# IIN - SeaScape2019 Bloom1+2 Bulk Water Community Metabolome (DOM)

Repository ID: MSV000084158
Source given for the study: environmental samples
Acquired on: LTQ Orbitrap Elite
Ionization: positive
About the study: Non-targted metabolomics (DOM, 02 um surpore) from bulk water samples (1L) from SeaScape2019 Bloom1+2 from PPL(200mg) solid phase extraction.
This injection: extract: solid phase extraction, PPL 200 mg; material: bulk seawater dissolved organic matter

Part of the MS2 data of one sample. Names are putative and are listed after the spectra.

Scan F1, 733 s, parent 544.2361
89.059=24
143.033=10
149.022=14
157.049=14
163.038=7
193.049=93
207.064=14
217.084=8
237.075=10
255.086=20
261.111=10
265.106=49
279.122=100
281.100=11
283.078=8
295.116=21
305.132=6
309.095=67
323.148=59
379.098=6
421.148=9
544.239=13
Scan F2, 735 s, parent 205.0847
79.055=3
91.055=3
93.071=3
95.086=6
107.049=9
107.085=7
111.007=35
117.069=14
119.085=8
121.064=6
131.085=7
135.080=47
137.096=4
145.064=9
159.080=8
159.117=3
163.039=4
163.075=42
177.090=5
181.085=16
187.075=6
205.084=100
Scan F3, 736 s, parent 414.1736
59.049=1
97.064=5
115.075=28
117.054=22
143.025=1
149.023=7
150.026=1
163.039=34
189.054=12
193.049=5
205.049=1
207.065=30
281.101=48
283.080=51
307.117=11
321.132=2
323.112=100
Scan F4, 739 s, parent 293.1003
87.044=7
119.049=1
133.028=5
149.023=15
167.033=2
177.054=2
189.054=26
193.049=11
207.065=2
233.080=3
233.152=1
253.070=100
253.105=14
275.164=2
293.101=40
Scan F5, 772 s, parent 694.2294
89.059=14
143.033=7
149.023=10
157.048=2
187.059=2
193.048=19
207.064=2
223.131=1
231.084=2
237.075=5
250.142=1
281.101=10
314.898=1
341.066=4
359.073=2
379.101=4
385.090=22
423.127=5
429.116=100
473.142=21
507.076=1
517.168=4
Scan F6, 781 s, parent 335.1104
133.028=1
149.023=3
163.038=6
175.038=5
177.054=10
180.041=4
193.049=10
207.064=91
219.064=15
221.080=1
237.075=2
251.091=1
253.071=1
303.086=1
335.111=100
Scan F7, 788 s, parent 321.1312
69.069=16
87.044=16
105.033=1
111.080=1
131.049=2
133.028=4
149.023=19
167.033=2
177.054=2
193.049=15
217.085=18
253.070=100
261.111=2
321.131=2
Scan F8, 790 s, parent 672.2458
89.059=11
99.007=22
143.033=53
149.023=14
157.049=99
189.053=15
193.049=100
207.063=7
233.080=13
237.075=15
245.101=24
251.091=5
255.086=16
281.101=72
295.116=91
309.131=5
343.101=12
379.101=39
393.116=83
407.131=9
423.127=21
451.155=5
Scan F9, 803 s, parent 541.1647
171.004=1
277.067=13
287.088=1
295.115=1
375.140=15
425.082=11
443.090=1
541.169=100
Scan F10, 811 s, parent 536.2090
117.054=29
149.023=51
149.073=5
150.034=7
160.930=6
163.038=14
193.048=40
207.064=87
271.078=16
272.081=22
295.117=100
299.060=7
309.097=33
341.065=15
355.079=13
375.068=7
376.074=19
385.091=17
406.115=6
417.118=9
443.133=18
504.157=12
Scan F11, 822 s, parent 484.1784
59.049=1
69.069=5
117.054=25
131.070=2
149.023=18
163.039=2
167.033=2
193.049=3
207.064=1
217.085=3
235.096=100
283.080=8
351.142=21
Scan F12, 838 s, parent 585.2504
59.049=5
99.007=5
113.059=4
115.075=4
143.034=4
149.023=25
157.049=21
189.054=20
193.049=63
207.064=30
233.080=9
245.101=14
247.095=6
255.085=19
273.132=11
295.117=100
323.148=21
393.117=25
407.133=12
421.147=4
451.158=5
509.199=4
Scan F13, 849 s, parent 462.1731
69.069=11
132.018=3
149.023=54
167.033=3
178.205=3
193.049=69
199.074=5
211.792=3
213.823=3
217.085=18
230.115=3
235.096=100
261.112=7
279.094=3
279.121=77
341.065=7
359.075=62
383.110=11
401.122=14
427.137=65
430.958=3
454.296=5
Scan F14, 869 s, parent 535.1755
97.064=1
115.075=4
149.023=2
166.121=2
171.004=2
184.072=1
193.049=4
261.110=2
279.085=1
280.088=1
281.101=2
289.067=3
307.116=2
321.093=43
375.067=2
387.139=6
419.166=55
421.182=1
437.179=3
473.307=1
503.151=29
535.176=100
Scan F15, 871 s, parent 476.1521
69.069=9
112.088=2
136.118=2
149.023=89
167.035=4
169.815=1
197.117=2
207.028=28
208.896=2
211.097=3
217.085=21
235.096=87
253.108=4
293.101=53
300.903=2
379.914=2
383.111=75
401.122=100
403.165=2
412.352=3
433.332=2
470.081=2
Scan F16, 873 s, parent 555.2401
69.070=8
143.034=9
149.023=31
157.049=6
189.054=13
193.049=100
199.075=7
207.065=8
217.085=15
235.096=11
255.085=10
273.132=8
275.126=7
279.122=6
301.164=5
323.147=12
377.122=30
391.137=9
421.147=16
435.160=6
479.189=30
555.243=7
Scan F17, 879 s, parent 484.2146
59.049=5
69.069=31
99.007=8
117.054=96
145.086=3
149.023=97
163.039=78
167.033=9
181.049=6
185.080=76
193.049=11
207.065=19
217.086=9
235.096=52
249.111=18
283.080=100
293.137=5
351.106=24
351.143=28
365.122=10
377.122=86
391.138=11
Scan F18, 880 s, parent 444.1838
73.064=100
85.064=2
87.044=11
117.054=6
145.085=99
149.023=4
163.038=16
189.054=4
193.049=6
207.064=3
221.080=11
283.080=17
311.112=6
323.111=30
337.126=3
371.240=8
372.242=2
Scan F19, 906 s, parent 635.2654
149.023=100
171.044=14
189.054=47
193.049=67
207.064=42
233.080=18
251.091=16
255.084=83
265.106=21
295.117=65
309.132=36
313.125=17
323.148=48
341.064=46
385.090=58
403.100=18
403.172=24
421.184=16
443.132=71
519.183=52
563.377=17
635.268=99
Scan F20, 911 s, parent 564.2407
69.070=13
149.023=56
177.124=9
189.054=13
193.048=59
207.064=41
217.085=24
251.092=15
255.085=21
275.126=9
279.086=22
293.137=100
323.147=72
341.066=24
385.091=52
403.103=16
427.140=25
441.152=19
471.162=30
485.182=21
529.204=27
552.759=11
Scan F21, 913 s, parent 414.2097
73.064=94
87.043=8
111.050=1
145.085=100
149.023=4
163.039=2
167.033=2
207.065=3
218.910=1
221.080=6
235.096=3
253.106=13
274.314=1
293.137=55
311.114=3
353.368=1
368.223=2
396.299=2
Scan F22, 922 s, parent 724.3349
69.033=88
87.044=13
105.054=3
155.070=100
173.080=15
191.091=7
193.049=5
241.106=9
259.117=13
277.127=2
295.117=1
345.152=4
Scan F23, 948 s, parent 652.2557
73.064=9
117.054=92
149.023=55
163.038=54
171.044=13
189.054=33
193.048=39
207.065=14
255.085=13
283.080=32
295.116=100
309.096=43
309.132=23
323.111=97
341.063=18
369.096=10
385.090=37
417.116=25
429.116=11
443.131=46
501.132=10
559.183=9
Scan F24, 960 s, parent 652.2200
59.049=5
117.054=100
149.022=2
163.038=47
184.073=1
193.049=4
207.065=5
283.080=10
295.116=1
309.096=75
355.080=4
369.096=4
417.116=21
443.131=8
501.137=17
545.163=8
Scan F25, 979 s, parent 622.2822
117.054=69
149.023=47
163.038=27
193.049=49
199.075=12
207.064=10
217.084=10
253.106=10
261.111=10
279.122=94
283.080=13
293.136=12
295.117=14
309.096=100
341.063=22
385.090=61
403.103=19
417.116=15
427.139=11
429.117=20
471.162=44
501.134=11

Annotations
F1 (544.2361): Likely formula C25H34O12 ([M+NH4]+, ion C25H38NO12+).
Peaks:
- 89.059 C4H9O2+
- 143.033 C6H7O4+
- 149.022 C8H5O3+
- 157.049 C7H9O4+
- 163.038 C9H7O3+
- 193.049 C10H9O4+
- 207.064 C11H11O4+
- 217.084 C13H13O3+
- 237.075 C12H13O5+
- 255.086 C12H15O6+
- 261.111 C15H17O4+
- 265.106 C14H17O5+
- 279.122 C15H19O5+
- 281.100 C14H17O6+
- 295.116 C15H19O6+
- 309.095 C15H17O7+
- 323.148 C17H23O6+
- 544.239 C25H38NO12+ precursor
F2 (205.0847): Ion formula C12H13O3+; adduct and structure open. (p = 1.00).
Peaks:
- 107.049 C7H7O+
- 107.085 C8H11+
- 111.007 C5H3O3+
- 117.069 C9H9+
- 119.085 C9H11+
- 121.064 C8H9O+
- 131.085 C10H11+
- 135.080 C9H11O+
- 145.064 C10H9O+
- 159.080 C11H11O+
- 163.039 C9H7O3+
- 163.075 C10H11O2+
- 177.090 C11H13O2+
- 187.075 C12H11O2+
- 205.084 C12H13O3+ precursor
F3 (414.1736): Likely formula C19H24O9 ([M+NH4]+, ion C19H28NO9+). (p = 0.86).
Peaks:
- 97.064 C6H9O+
- 115.075 C6H11O2+
- 117.054 C5H9O3+
- 149.023 C8H5O3+
- 163.039 C9H7O3+
- 189.054 C11H9O3+
- 193.049 C10H9O4+
- 207.065 C11H11O4+
- 281.101 C14H17O6+
- 283.080 C13H15O7+
- 307.117 C16H19O6+
- 323.112 C16H19O7+
F4 (293.1003): Ion formula C15H17O6+; adduct and structure open. (p = 0.98).
Peaks:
- 87.044 C4H7O2+
- 133.028 C8H5O2+
- 149.023 C8H5O3+
- 189.054 C11H9O3+
- 193.049 C10H9O4+
- 253.070 C12H13O6+
- 293.101 C15H17O6+ precursor
F5 (694.2294): Likely formula C32H36O16 ([M+NH4]+, ion C32H40NO16+). Class: Carboxylic acids and derivatives. (p = 0.95).
Peaks:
- 89.059 C4H9O2+
- 143.033 C6H7O4+
- 149.023 C8H5O3+
- 193.048 C10H9O4+
- 237.075 C12H13O5+
- 281.101 C14H17O6+
- 385.090 C20H17O8+
- 423.127 C20H23O10+
- 429.116 C22H21O9+
- 473.142 C24H25O10+
F6 (335.1104): Ion formula C17H19O7+; adduct and structure open.
Peaks:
- 163.038 C9H7O3+
- 175.038 C10H7O3+
- 177.054 C10H9O3+
- 193.049 C10H9O4+
- 207.064 C11H11O4+
- 219.064 C12H11O4+
- 335.111 C17H19O7+ precursor
F7 (321.1312): Ion formula C17H21O6+; adduct and structure open. (p = 1.00).
Peaks:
- 69.069 C5H9+
- 87.044 C4H7O2+
- 149.023 C8H5O3+
- 193.049 C10H9O4+
- 217.085 C13H13O3+
- 253.070 C12H13O6+
- 321.131 C17H21O6+ precursor
F8 (672.2458): Likely formula C30H38O16 ([M+NH4]+, ion C30H42NO16+).
Peaks:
- 89.059 C4H9O2+
- 99.007 C4H3O3+
- 143.033 C6H7O4+
- 149.023 C8H5O3+
- 157.049 C7H9O4+
- 189.053 C11H9O3+
- 193.049 C10H9O4+
- 207.063 C11H11O4+
- 233.080 C13H13O4+
- 237.075 C12H13O5+
- 245.101 C11H17O6+
- 251.091 C13H15O5+
- 255.086 C12H15O6+
- 281.101 C14H17O6+
- 295.116 C15H19O6+
- 343.101 C15H19O9+
- 379.101 C18H19O9+
- 393.116 C19H21O9+
- 407.131 C20H23O9+
- 423.127 C20H23O10+
F9 (541.1647): Likely formula C26H30O11 ([M+Na]+, ion C26H30NaO11+).
Peaks:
- 277.067 C12H14NaO6+
- 375.140 C18H24NaO7+
- 425.082 C20H18NaO9+
- 541.169 C26H30NaO11+ precursor
F10 (536.2090): Likely formula C26H30O11 ([M+NH4]+, ion C26H34NO11+). (p = 0.96).
Peaks:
- 117.054 C5H9O3+
- 149.023 C8H5O3+
- 163.038 C9H7O3+
- 193.048 C10H9O4+
- 207.064 C11H11O4+
- 272.081 C19H12O2+•
- 295.117 C15H19O6+
- 299.060 C9H15O11+
- 417.118 C21H21O9+
- 443.133 C23H23O9+
F11 (484.1784): Best ion formula, uncertain: C22H30NO11+.
Peaks:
- 69.069 C5H9+
- 117.054 C5H9O3+
- 149.023 C8H5O3+
- 235.096 C13H15O4+
- 283.080 C13H15O7+
- 351.142 C18H23O7+
F12 (585.2504): Best ion formula, uncertain: C28H41O13+. Another ion of the same compound would help confirm this.
Peaks:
- 59.049 C3H7O+
- 99.007 C4H3O3+
- 149.023 C8H5O3+
- 157.049 C7H9O4+
- 189.054 C11H9O3+
- 193.049 C10H9O4+
- 207.064 C11H11O4+
- 233.080 C13H13O4+
- 245.101 C11H17O6+
- 247.095 C14H15O4+
- 255.085 C12H15O6+
- 273.132 C13H21O6+
- 295.117 C15H19O6+
- 323.148 C17H23O6+
- 393.117 C19H21O9+
- 407.133 C20H23O9+
- 421.147 C21H25O9+
- 451.158 C22H27O10+
F13 (462.1731): Likely formula C23H24O9 ([M+NH4]+, ion C23H28NO9+).
Peaks:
- 69.069 C5H9+
- 149.023 C8H5O3+
- 193.049 C10H9O4+
- 199.074 C13H11O2+
- 217.085 C13H13O3+
- 235.096 C13H15O4+
- 279.121 C15H19O5+
- 359.075 C18H15O8+
- 383.110 C21H19O7+
- 401.122 C21H21O8+
- 427.137 C23H23O8+
F14 (535.1755): Likely formula C24H32O12 ([M+Na]+, ion C24H32NaO12+). (p = 0.96).
Peaks:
- 115.075 C6H11O2+
- 193.049 C10H9O4+
- 289.067 C13H14NaO6+
- 307.116 C16H19O6+
- 321.093 C14H18NaO7+
- 375.067 C16H16NaO9+
- 387.139 C19H24NaO7+
- 419.166 C20H28NaO8+
- 437.179 C22H29O9+
- 503.151 C23H28NaO11+
- 535.176 C24H32NaO12+ precursor
F15 (476.1521): Best ion formula, uncertain: C23H26NO10+. (p = 0.82).
Peaks:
- 69.069 C5H9+
- 149.023 C8H5O3+
- 207.028 C10H7O5+
- 217.085 C13H13O3+
- 235.096 C13H15O4+
- 293.101 C15H17O6+
- 383.111 C21H19O7+
- 401.122 C21H21O8+
F16 (555.2401): Best ion formula, uncertain: C27H39O12+. (p = 0.82).
Peaks:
- 69.070 C5H9+
- 143.034 C6H7O4+
- 149.023 C8H5O3+
- 157.049 C7H9O4+
- 189.054 C11H9O3+
- 193.049 C10H9O4+
- 199.075 C13H11O2+
- 207.065 C11H11O4+
- 217.085 C13H13O3+
- 235.096 C13H15O4+
- 255.085 C12H15O6+
- 273.132 C13H21O6+
- 275.126 C16H19O4+
- 279.122 C15H19O5+
- 301.164 C15H25O6+
- 323.147 C17H23O6+
- 377.122 C19H21O8+
- 391.137 C20H23O8+
- 421.147 C21H25O9+
- 479.189 C24H31O10+
- 555.243 C27H39O12+ precursor
F17 (484.2146): Likely formula C23H30O10 ([M+NH4]+, ion C23H34NO10+). (p = 0.97).
Peaks:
- 59.049 C3H7O+
- 69.069 C5H9+
- 99.007 C4H3O3+
- 117.054 C5H9O3+
- 149.023 C8H5O3+
- 163.039 C9H7O3+
- 167.033 C8H7O4+
- 181.049 C9H9O4+
- 185.080 C9H13O4+
- 193.049 C10H9O4+
- 207.065 C11H11O4+
- 217.086 C13H13O3+
- 235.096 C13H15O4+
- 249.111 C14H17O4+
- 283.080 C13H15O7+
- 293.137 C16H21O5+
- 351.106 C17H19O8+
- 351.143 C18H23O7+
- 365.122 C18H21O8+
- 391.138 C20H23O8+
F18 (444.1838): Likely formula C20H26O10 ([M+NH4]+, ion C20H30NO10+).
Peaks:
- 73.064 C4H9O+
- 87.044 C4H7O2+
- 117.054 C5H9O3+
- 145.085 C7H13O3+
- 163.038 C9H7O3+
- 193.049 C10H9O4+
- 221.080 C12H13O4+
- 283.080 C13H15O7+
- 311.112 C15H19O7+
- 323.111 C16H19O7+
F19 (635.2654): No confident match or formula.
F20 (564.2407): Likely formula C28H34O11 ([M+NH4]+, ion C28H38NO11+).
Peaks:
- 69.070 C5H9+
- 149.023 C8H5O3+
- 189.054 C11H9O3+
- 193.048 C10H9O4+
- 207.064 C11H11O4+
- 217.085 C13H13O3+
- 255.085 C12H15O6+
- 275.126 C16H19O4+
- 279.086 C14H15O6+
- 293.137 C16H21O5+
- 323.147 C17H23O6+
- 471.162 C25H27O9+
- 529.204 C28H33O10+
F21 (414.2097): Likely formula C20H28O8 ([M+NH4]+, ion C20H32NO8+). Class: Benzene and substituted derivatives.
Peaks:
- 73.064 C4H9O+
- 87.043 C4H7O2+
- 145.085 C7H13O3+
- 221.080 C12H13O4+
- 253.106 C13H17O5+
- 293.137 C16H21O5+
F22 (724.3349): Likely formula C32H50O17 ([M+NH4]+, ion C32H54NO17+). Class: Carboxylic acids and derivatives.
Ranked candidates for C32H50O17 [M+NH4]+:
- CC(O)CC(=O)OC(C)CC(=O)OC(C)CC(=O)OC(C)CC(=O)OC(C)CC(=O)OC(C)CC(=O)OC(C)CC(=O)OC(C)CC(=O)O (in silico) (0.23)
- not listed (0.77)
Peaks:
- 69.033 C4H5O+
- 87.044 C4H7O2+
- 155.070 C8H11O3+
- 173.080 C8H13O4+
- 191.091 C8H15O5+
- 193.049 C10H9O4+
- 241.106 C12H17O5+
- 259.117 C12H19O6+
F23 (652.2557): Likely formula C31H38O14 ([M+NH4]+, ion C31H42NO14+).
Peaks:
- 73.064 C4H9O+
- 117.054 C5H9O3+
- 149.023 C8H5O3+
- 163.038 C9H7O3+
- 171.044 C11H7O2+
- 189.054 C11H9O3+
- 193.048 C10H9O4+
- 207.065 C11H11O4+
- 255.085 C12H15O6+
- 283.080 C13H15O7+
- 295.116 C15H19O6+
- 309.096 C15H17O7+
- 309.132 C16H21O6+
- 323.111 C16H19O7+
- 341.063 C18H13O7+
- 369.096 C20H17O7+
- 385.090 C20H17O8+
- 417.116 C21H21O9+
- 429.116 C22H21O9+
- 443.131 C23H23O9+
F24 (652.2200): Likely formula C30H34O15 ([M+NH4]+, ion C30H38NO15+). Class: Carboxylic acids and derivatives. (p = 0.99).
Peaks:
- 59.049 C3H7O+
- 117.054 C5H9O3+
- 163.038 C9H7O3+
- 207.065 C11H11O4+
- 283.080 C13H15O7+
- 309.096 C15H17O7+
- 417.116 C21H21O9+
- 443.131 C23H23O9+
- 501.137 C25H25O11+
- 545.163 C27H29O12+
F25 (622.2822): Likely formula C31H40O12 ([M+NH4]+, ion C31H44NO12+).
Peaks:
- 117.054 C5H9O3+
- 149.023 C8H5O3+
- 163.038 C9H7O3+
- 193.049 C10H9O4+
- 199.075 C13H11O2+
- 207.064 C11H11O4+
- 217.084 C13H13O3+
- 253.106 C13H17O5+
- 261.111 C15H17O4+
- 279.122 C15H19O5+
- 283.080 C13H15O7+
- 295.117 C15H19O6+
- 309.096 C15H17O7+
- 417.116 C21H21O9+
